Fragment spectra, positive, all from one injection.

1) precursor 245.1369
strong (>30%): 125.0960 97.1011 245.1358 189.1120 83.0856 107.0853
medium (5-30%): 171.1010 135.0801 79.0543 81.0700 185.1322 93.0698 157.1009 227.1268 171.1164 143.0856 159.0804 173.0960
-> Unassigned. Elutes at 224 s.

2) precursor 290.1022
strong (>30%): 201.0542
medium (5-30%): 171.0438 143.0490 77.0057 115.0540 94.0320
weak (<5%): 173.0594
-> Ion formula probably C15H16NO5+. Likely class: Carboxylic acids and derivatives. Elutes at 225 s.

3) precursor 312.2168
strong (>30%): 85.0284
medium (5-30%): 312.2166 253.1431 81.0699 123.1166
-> Level 3: CAR 10:2 | C17H29NO4 | [M+H]+. Elutes at 236 s.

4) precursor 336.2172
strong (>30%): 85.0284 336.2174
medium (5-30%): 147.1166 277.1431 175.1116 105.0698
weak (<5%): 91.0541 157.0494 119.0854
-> Composition C19H30NO4+; not identified further. Elutes at 228 s.

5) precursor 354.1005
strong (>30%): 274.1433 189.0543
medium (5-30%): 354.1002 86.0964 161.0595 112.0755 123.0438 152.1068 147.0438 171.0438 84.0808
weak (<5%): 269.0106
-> Peaks explained: 274.1433 C16H20NO3+, 189.0543 C11H9O3+, 161.0595 C10H9O2+, 123.0438 C7H7O2+, 112.0755 C6H10NO+, 86.0964 C5H12N+. Ion C16H20NO6S+, likely [M+H]+ of C16H19NO6S; structure open. Elutes at 215 s.
Ranked candidates for C16H19NO6S [M+H]+: O=C(C=CC=Cc1ccc(O)c(OS(=O)(=O)O)c1)N1CCCCC1 (in silico): 0.08; O=C(C=CC=Cc1ccc(OS(=O)(=O)O)c(O)c1)N1CCCCC1 (in silico): 0.07; something else: 0.85

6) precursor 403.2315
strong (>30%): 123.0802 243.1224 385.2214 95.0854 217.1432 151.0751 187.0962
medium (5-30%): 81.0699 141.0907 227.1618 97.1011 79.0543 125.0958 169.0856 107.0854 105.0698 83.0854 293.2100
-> Ion C20H35O8+; neutral C20H34O8, RDBE 4; structure open. Elutes at 235 s.

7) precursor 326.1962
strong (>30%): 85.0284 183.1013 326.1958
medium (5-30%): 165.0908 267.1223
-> Fragments: 183.1013 C10H15O3+, 165.0908 C10H13O2+, 85.0284 C4H5O2+. Level 3: CAR 10:3;O | C17H27NO5 | [M+H]+. Elutes at 226 s.

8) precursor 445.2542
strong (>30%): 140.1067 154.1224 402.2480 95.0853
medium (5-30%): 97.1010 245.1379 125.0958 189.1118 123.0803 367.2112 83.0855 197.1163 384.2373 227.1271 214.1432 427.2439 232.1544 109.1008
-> Peaks explained: 402.2480 C20H36NO7+, 245.1379 C12H21O5+, 154.1224 C9H16NO+, 140.1067 C8H14NO+, 97.1010 C7H13+, 95.0853 C7H11+. Ion C21H37N2O8+, likely [M+H]+ of C21H36N2O8; structure open. Elutes at 217 s.

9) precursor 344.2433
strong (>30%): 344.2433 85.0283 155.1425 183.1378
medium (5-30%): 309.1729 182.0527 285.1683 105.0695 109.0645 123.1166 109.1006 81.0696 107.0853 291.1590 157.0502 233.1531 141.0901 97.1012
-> Peaks explained: 183.1378 C11H19O2+, 155.1425 C10H19O+, 85.0283 C4H5O2+. Lipid: CAR 11:1;O (C18H33NO5, [M+H]+). Elutes at 217 s.

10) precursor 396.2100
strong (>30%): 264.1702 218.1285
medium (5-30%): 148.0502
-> Not annotated. Elutes at 219 s.

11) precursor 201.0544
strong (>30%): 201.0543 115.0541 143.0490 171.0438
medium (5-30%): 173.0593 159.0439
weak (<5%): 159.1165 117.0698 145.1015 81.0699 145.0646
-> Main product ions: 173.0593 C11H9O2+, 171.0438 C11H7O2+, 159.0439 C10H7O2+, 143.0490 C10H7O+, 117.0698 C9H9+, 115.0541 C9H7+. Composition C12H9O3+; not identified further. Elutes at 224 s.

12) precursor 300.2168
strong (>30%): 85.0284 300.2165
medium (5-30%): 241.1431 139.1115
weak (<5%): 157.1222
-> Level 3: CAR 9:1 | C16H29NO4 | [M+H]+. The chain is known only by its carbons and double bonds. Elutes at 222 s.

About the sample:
Study organism: Homo sapiens
Mass spectrometer: Q Exactive
Preparation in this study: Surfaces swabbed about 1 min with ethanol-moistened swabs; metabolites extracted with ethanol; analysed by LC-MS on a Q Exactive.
Material: surface swab
Extract: ethanol
Setting: house
Title: Homechem LCMS data
